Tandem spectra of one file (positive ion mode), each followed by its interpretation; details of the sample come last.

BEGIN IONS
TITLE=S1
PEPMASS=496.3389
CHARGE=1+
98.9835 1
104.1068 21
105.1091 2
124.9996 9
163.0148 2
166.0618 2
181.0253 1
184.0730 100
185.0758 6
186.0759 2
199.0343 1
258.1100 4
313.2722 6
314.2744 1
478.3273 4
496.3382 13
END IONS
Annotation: lysophosphatidylcholine; LPC 16:0; C24H50NO7P; [M+H]+. RT 381 s.
Peak formulas, by exact mass: 104.1068 C5H14NO+ | 124.9996 C2H6O4P+ | 184.0730 C5H15NO4P+ | 313.2722 C19H37O3+ | 478.3273 C24H49NO6P+ (loss of H2O) | 496.3382 C24H51NO7P+ precursor

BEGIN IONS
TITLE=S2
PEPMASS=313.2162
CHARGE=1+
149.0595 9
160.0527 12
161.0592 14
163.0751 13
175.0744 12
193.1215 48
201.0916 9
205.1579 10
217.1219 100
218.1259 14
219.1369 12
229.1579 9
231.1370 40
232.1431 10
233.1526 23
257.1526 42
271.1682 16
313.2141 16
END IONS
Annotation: Composition C21H29O2+; not identified further. Confidence 0.95. RT 389 s.
Structure candidates for C21H30O3 [M+H-H2O]+, most likely first: 11-Hydroxy-THC, CCCCCc1cc(O)c2c(c1)OC(C)(C)C1CCC(CO)=CC21, p=31% | 7-Hydroxycannabidiol, C=C(C)C1CCC(CO)=CC1c1c(O)cc(CCCCC)cc1O, p=14% | Cannabielsoin, C=C(C)C1CCC(C)(O)C2Oc3cc(CCCCC)cc(O)c3C12, p=12% | 6beta-hydroxycannabidiol, C=C(C)C1CC(O)C(C)=CC1c1c(O)cc(CCCCC)cc1O, p=9% | CCCCCc1cc(O)c2c(c1)OC(C)(CC(O)C=C(C)C)C=C2, p=6% | not listed, p=28%
Peak formulas, by exact mass: 149.0595 C9H9O2+ | 161.0592 C10H9O2+ | 163.0751 C10H11O2+ | 175.0744 C11H11O2+ | 193.1215 C12H17O2+ | 205.1579 C14H21O+ | 217.1219 C14H17O2+ (loss of C7H12) | 219.1369 C14H19O2+ (loss of C7H10) | 229.1579 C16H21O+ (loss of C5H8O) | 231.1370 C15H19O2+ (loss of C6H10) | 233.1526 C15H21O2+ (loss of C6H8) | 257.1526 C17H21O2+ (loss of C4H8) | 271.1682 C18H23O2+ (loss of C3H6) | 313.2141 C21H29O2+ precursor

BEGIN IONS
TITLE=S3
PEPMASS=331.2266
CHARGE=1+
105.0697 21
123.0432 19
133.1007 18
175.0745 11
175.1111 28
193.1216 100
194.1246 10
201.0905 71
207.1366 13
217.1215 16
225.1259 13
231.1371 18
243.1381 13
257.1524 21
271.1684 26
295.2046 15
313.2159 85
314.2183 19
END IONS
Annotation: Composition C21H31O3+; not identified further. Confidence 1.00. RT 389 s.
Peak formulas, by exact mass: 105.0697 C8H9+ | 123.0432 C7H7O2+ | 133.1007 C10H13+ | 175.0745 C11H11O2+ | 175.1111 C12H15O+ | 193.1216 C12H17O2+ | 201.0905 C13H13O2+ | 207.1366 C13H19O2+ | 217.1215 C14H17O2+ | 231.1371 C15H19O2+ | 243.1381 C16H19O2+ (loss of C5H12O) | 257.1524 C17H21O2+ (loss of C4H10O) | 271.1684 C18H23O2+ (loss of C3H8O) | 295.2046 C21H27O+ (loss of 2 H2O) | 313.2159 C21H29O2+ (loss of H2O)

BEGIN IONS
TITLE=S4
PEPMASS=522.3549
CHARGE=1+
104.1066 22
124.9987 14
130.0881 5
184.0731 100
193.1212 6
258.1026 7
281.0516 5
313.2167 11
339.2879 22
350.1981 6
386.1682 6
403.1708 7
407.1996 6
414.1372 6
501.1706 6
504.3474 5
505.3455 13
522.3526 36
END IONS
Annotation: [M+H]+ of LPC 18:1, C26H52NO7P (rule-based lipid annotation). RT 397 s.
Peak formulas, by exact mass: 104.1066 C5H14NO+ | 124.9987 C2H6O4P+ | 184.0731 C5H15NO4P+ | 193.1212 C12H17O2+ | 339.2879 C21H39O3+ | 522.3526 C26H53NO7P+ precursor

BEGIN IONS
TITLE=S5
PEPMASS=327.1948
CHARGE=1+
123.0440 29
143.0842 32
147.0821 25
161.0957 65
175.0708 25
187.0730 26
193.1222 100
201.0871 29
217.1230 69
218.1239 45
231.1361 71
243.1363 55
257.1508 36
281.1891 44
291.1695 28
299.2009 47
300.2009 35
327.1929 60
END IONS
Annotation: Composition C21H27O3+; not identified further. Likely class: Benzopyrans. Confidence 0.99. RT 400 s.
Structure candidates, most likely first: 11-Nor-9-carboxy-.DELTA.9-THC, CCCCCc1cc(O)c2c(c1)OC(C)(C)C1CCC(C(=O)O)=CC21 as [M+H-H2O]+, p=30% | CC(=O)C1CCC2C3C=CC4=CC(=O)CCC4(C)C3C(=O)CC12C as [M+H]+, p=3% | not listed, p=67%
Peak formulas, by exact mass: 123.0440 C7H7O2+ | 143.0842 C11H11+ | 161.0957 C11H13O+ | 187.0730 C12H11O2+ | 193.1222 C12H17O2+ | 231.1361 C15H19O2+ (loss of C6H8O) | 243.1363 C16H19O2+ (loss of C5H8O) | 257.1508 C17H21O2+ (loss of C4H6O) | 281.1891 C20H25O+ (loss of CH2O2) | 299.2009 C20H27O2+ (loss of CO) | 327.1929 C21H27O3+ precursor

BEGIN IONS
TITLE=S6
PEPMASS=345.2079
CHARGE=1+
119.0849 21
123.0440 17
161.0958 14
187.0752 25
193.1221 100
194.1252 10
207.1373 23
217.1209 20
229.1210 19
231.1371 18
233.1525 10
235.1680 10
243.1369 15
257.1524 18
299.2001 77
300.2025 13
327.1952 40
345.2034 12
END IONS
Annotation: Tentative: 11-Nor-9-carboxy-.DELTA.9-THC (C21H28O4, [M+H]+), Oc1cc(CCCCC)cc2c1C1C=C(C(=O)O)CCC1C(C)(C)O2, or a close isomer. (Organoheterocyclic compounds > Benzopyrans). RT 402 s.
Peak formulas, by exact mass: 119.0849 C9H11+ | 123.0440 C7H7O2+ | 161.0958 C11H13O+ | 187.0752 C12H11O2+ | 193.1221 C12H17O2+ | 217.1209 C14H17O2+ | 229.1210 C15H17O2+ | 231.1371 C15H19O2+ | 257.1524 C17H21O2+ (loss of C4H8O2) | 299.2001 C20H27O2+ (loss of CH2O2) | 327.1952 C21H27O3+ (loss of H2O) | 345.2034 C21H29O4+ precursor

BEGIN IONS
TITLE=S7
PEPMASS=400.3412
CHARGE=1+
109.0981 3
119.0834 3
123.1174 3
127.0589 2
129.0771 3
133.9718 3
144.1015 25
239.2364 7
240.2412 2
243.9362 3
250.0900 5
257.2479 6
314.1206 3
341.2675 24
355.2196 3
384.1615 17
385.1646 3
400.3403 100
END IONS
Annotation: Composition C23H46NO4+; not identified further. Likely class: Fatty Acyls. Confidence 1.00. RT 415 s.
Peak formulas, by exact mass: 123.1174 C9H15+ | 144.1015 C7H14NO2+ | 239.2364 C16H31O+ | 257.2479 C16H33O2+ | 341.2675 C20H37O4+ (loss of C3H9N) | 400.3403 C23H46NO4+ precursor

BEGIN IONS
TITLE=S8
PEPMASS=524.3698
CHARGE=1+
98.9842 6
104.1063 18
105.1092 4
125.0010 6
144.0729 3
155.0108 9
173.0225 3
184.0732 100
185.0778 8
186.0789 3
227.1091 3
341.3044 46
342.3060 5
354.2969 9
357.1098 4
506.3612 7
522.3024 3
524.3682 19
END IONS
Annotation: Lipid: LPC 18:0 (C26H54NO7P, [M+H]+). RT 452 s.
Peak formulas, by exact mass: 98.9842 H4O4P+ | 104.1063 C5H14NO+ | 184.0732 C5H15NO4P+ | 341.3044 C21H41O3+ | 354.2969 C21H40NO3+ | 506.3612 C26H53NO6P+ (loss of H2O) | 524.3682 C26H55NO7P+ precursor

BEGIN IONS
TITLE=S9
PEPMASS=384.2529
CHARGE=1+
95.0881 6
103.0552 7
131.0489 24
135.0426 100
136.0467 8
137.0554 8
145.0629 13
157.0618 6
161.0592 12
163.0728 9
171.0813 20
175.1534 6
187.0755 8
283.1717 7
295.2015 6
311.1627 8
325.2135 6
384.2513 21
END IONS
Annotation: Composition C24H34NO3+; not identified further. Likely class: Benzodioxoles. Confidence 1.00. RT 508 s.
Peak formulas, by exact mass: 131.0489 C9H7O+ | 135.0426 C8H7O2+ | 145.0629 C10H9O+ | 161.0592 C10H9O2+ | 187.0755 C12H11O2+ | 311.1627 C20H23O3+ (loss of C4H11N) | 325.2135 C22H29O2+ (loss of C2H5NO) | 384.2513 C24H34NO3+ precursor

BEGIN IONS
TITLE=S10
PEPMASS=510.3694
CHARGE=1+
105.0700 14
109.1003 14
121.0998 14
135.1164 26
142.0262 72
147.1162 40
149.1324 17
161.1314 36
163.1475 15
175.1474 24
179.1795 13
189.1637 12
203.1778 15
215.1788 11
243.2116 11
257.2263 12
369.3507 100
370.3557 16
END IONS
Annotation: [M+H]+ of C29H52NO4P; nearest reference C(C)(CCCC(C)C)C1CCC2C3CC=C4CC(OP(=O)(O)OCCN)CCC4(C)C3CCC12C, or a close isomer. RT 510 s.
Peak formulas, by exact mass: 105.0700 C8H9+ | 109.1003 C8H13+ | 121.0998 C9H13+ | 135.1164 C10H15+ | 142.0262 C2H9NO4P+ | 147.1162 C11H15+ | 149.1324 C11H17+ | 161.1314 C12H17+ | 163.1475 C12H19+ | 175.1474 C13H19+ | 179.1795 C13H23+ | 189.1637 C14H21+ | 203.1778 C15H23+ | 215.1788 C16H23+ | 257.2263 C19H29+ | 369.3507 C27H45+

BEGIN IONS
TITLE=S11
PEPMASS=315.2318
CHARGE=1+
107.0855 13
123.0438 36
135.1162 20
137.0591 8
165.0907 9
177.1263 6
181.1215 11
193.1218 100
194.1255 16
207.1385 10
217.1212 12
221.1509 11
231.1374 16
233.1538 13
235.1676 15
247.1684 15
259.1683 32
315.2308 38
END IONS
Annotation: C21H31O2+; most likely C21H30O2 as [M+H]+. No structure assigned. Confidence 0.98. RT 550 s.
Structure candidates for C21H30O2 [M+H]+, most likely first: Cannabidiol, C=C(C)C1CCC(C)=CC1c1c(O)cc(CCCCC)cc1O, p=17% | delta9-Tetrahydrocannabinol, CCCCCc1cc(O)c2c(c1)OC(C)(C)C1CCC(C)=CC21, p=15% | Abnormal cannabidiol, C=C(C)C1CCC(C)=CC1c1c(O)cc(O)cc1CCCCC, p=8% | Isotetrahydrocannabinol, C=C(C)C1CCC2(C)CC1c1c(O)cc(CCCCC)cc1O2, p=6% | CC=CC1CCC(C)=CC1c1c(O)cc(CCCCC)cc1O, p=4% | not listed, p=50%
Peak formulas, by exact mass: 107.0855 C8H11+ | 123.0438 C7H7O2+ | 135.1162 C10H15+ | 137.0591 C8H9O2+ | 165.0907 C10H13O2+ | 177.1263 C12H17O+ | 181.1215 C11H17O2+ | 193.1218 C12H17O2+ | 217.1212 C14H17O2+ (loss of C7H14) | 221.1509 C14H21O2+ (loss of C7H10) | 231.1374 C15H19O2+ (loss of C6H12) | 233.1538 C15H21O2+ (loss of C6H10) | 235.1676 C15H23O2+ (loss of C6H8) | 247.1684 C16H23O2+ (loss of C5H8) | 259.1683 C17H23O2+ (loss of C4H8) | 315.2308 C21H31O2+ precursor

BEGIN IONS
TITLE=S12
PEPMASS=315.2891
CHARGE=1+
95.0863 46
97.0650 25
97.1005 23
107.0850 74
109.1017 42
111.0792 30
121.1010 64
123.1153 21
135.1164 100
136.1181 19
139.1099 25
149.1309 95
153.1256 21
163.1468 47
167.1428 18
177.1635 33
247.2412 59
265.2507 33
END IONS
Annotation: C19H39O3+; most likely C19H38O3 as [M+H]+. No structure assigned. Likely class: Fatty Acyls. Confidence 0.98. RT 580 s.
Peak formulas, by exact mass: 97.0650 C6H9O+ | 97.1005 C7H13+ | 107.0850 C8H11+ | 109.1017 C8H13+ | 111.0792 C7H11O+ | 121.1010 C9H13+ | 123.1153 C9H15+ | 135.1164 C10H15+ | 139.1099 C9H15O+ | 149.1309 C11H17+ | 153.1256 C10H17O+ | 163.1468 C12H19+ | 167.1428 C11H19O+ | 247.2412 C18H31+ (loss of CH8O3) | 265.2507 C18H33O+ (loss of CH6O2)

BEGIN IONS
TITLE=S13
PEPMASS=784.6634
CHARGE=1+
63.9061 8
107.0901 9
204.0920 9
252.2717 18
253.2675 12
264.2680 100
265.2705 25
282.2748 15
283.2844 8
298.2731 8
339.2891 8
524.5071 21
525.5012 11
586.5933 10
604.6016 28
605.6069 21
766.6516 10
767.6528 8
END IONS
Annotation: Level 3: HexCer 18:1;O2/22:0 | C46H89NO8 | [M+H]+. RT 671 s.
Peak formulas, by exact mass: 264.2680 C18H34N+ | 298.2731 C18H36NO2+ | 339.2891 C21H39O3+ | 586.5933 C40H76NO+ | 604.6016 C40H78NO2+ | 766.6516 C46H88NO7+ (loss of H2O)

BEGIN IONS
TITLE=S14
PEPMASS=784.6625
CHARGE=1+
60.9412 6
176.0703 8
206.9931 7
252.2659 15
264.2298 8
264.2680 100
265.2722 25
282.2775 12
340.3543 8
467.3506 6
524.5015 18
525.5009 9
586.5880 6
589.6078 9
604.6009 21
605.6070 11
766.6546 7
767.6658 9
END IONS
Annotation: Fragments are those of a hexosylceramide. Mass fits HexCer 18:1;O2/22:0, C46H89NO8, as [M+H]+. RT 671 s.
Peak formulas, by exact mass: 176.0703 C10H10NO2+ | 252.2659 C17H34N+ | 264.2298 C17H30NO+ | 264.2680 C18H34N+ | 282.2775 C18H36NO+ | 340.3543 C22H46NO+ | 524.5015 C33H66NO3+ | 586.5880 C40H76NO+ | 604.6009 C40H78NO2+ | 766.6546 C46H88NO7+ (loss of H2O)

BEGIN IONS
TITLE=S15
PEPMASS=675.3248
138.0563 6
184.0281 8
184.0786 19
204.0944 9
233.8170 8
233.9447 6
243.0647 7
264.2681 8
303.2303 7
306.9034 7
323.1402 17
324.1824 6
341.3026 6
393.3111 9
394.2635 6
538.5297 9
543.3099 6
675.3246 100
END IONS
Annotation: No annotation. RT 732 s.

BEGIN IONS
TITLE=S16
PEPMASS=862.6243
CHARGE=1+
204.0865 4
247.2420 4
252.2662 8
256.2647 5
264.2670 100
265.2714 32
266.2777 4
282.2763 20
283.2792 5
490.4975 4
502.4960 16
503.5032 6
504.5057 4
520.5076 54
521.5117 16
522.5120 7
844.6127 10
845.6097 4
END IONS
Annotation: Lipid Hex2Cer 18:1;O2/16:0 (C46H87NO13, [M+H]+), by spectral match. (dihexosylceramide). RT 747 s.
Peak formulas, by exact mass: 252.2662 C17H34N+ | 264.2670 C18H34N+ | 282.2763 C18H36NO+ | 490.4975 C33H64NO+ | 502.4960 C34H64NO+ | 520.5076 C34H66NO2+ | 844.6127 C46H86NO12+ (loss of H2O)

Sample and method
Organism: Homo sapiens
MS platform: maXis
Preparation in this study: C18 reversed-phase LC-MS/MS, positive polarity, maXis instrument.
This injection: method: C18 LC-MS/MS, positive mode, maXis; clinical group: inflammatory bowel disease; material: stool
Data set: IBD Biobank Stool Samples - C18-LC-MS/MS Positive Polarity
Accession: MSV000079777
